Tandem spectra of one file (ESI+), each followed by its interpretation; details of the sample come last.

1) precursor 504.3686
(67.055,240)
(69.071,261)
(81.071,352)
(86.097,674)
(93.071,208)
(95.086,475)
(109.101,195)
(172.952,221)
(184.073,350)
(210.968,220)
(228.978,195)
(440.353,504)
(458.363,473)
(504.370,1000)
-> Formula only (level 4): ion C30H50NO5+; adduct uncertain. Retention 1001 s.
Peak assignments: m/z 504.370 C30H50NO5+ (precursor) | m/z 458.363 C29H48NO3+ (CH2O2 lost) | m/z 440.353 C29H46NO2+ (CH2O2 + H2O lost) | m/z 109.101 C8H13+ | m/z 95.086 C7H11+ | m/z 93.071 C7H9+ | m/z 86.097 C5H12N+ | m/z 81.071 C6H9+ | m/z 69.071 C5H9+ | m/z 67.055 C5H7+

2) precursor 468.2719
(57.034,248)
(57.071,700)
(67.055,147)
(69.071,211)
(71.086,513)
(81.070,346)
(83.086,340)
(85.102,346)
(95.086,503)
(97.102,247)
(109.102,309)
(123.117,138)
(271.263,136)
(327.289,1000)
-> Ion C21H43NO8P+, likely [M+H]+ of C21H42NO8P; structure open. Likely class: Glycerophospholipids. Estimated probability 0.91. Retention 998 s.
Peak assignments: m/z 327.289 C20H39O3+ | m/z 271.263 C17H35O2+ | m/z 123.117 C9H15+ | m/z 109.102 C8H13+ | m/z 97.102 C7H13+ | m/z 95.086 C7H11+ | m/z 85.102 C6H13+ | m/z 83.086 C6H11+ | m/z 81.070 C6H9+ | m/z 71.086 C5H11+ | m/z 69.071 C5H9+ | m/z 67.055 C5H7+ | m/z 57.071 C4H9+ | m/z 57.034 C3H5O+

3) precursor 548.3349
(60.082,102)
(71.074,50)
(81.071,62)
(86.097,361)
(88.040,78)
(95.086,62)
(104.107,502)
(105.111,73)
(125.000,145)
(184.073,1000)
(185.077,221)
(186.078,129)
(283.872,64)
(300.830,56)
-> Composition C27H51NO8P+; not identified further. Estimated probability 0.94. Retention 997 s.
Peak assignments: m/z 125.000 C2H6O4P+ | m/z 104.107 C5H14NO+ | m/z 95.086 C7H11+ | m/z 88.040 C3H6NO2+ | m/z 86.097 C5H12N+ | m/z 81.071 C6H9+ | m/z 60.082 C3H10N+

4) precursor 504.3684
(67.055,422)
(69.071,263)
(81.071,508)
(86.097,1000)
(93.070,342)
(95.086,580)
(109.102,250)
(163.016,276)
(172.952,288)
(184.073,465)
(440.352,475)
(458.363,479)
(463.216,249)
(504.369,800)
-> Precursor ion composition C30H50NO5+; no structure assigned. Retention 1001 s.
Peak assignments: m/z 504.369 C30H50NO5+ (precursor) | m/z 458.363 C29H48NO3+ (CH2O2 lost) | m/z 440.352 C29H46NO2+ (CH2O2 + H2O lost) | m/z 109.102 C8H13+ | m/z 95.086 C7H11+ | m/z 93.070 C7H9+ | m/z 86.097 C5H12N+ | m/z 81.071 C6H9+ | m/z 69.071 C5H9+ | m/z 67.055 C5H7+

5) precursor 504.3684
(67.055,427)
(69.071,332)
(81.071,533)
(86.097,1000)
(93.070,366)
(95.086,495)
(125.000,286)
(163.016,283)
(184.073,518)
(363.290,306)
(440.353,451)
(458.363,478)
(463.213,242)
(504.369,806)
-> The ion is best explained as C30H50NO5+. Retention 1001 s.
Peak assignments: m/z 504.369 C30H50NO5+ (precursor) | m/z 458.363 C29H48NO3+ (CH2O2 lost) | m/z 440.353 C29H46NO2+ (CH2O2 + H2O lost) | m/z 363.290 C23H39O3+ | m/z 95.086 C7H11+ | m/z 93.070 C7H9+ | m/z 86.097 C5H12N+ | m/z 81.071 C6H9+ | m/z 69.071 C5H9+ | m/z 67.055 C5H7+

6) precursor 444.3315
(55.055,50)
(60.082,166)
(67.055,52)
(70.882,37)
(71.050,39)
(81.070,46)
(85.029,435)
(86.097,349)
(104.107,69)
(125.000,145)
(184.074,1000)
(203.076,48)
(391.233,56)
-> [M+H]+ of CAR 17:1;O2, C24H45NO6 (rule-based lipid annotation). Retention 1002 s.
Peak assignments: m/z 104.107 C5H14NO+ | m/z 86.097 C5H12N+ | m/z 85.029 C4H5O2+ | m/z 81.070 C6H9+ | m/z 67.055 C5H7+ | m/z 60.082 C3H10N+ | m/z 55.055 C4H7+

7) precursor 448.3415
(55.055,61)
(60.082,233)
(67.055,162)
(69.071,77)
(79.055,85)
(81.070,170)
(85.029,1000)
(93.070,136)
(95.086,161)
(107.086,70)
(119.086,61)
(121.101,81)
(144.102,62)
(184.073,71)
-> CAR 20:4, C27H45NO4, [M+H]+ (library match). Retention 971 s.
Peak assignments: m/z 144.102 C7H14NO2+ | m/z 121.101 C9H13+ | m/z 119.086 C9H11+ | m/z 107.086 C8H11+ | m/z 95.086 C7H11+ | m/z 93.070 C7H9+ | m/z 85.029 C4H5O2+ | m/z 81.070 C6H9+ | m/z 79.055 C6H7+ | m/z 69.071 C5H9+ | m/z 67.055 C5H7+ | m/z 60.082 C3H10N+ | m/z 55.055 C4H7+

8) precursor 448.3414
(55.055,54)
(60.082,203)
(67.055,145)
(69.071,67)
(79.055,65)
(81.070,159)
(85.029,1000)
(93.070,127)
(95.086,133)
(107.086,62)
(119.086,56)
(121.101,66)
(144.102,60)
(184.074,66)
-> C27H45NO4, seen as [M+H]+: CAR 20:4. (acylcarnitine). Retention 971 s.
Peak assignments: m/z 144.102 C7H14NO2+ | m/z 121.101 C9H13+ | m/z 119.086 C9H11+ | m/z 107.086 C8H11+ | m/z 95.086 C7H11+ | m/z 93.070 C7H9+ | m/z 85.029 C4H5O2+ | m/z 81.070 C6H9+ | m/z 79.055 C6H7+ | m/z 69.071 C5H9+ | m/z 67.055 C5H7+ | m/z 60.082 C3H10N+ | m/z 55.055 C4H7+

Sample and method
Sample origin: Caenorhabditis elegans
MS platform: Q Exactive HF
Study design: Comparative metabolomics of C. elegans mutants lacking lysosome-related organelles (glo-1) or carboxylesterases (cest genes) against wild type, to find which modular ascarosides and glucosides depend on them. Worm body (endo) and spent medium (exo) extracts were analysed.
Sample metadata: material: worm body (endo-metabolome); method: MS2 acquisition: prm; genotype: wild type (N2)
Study: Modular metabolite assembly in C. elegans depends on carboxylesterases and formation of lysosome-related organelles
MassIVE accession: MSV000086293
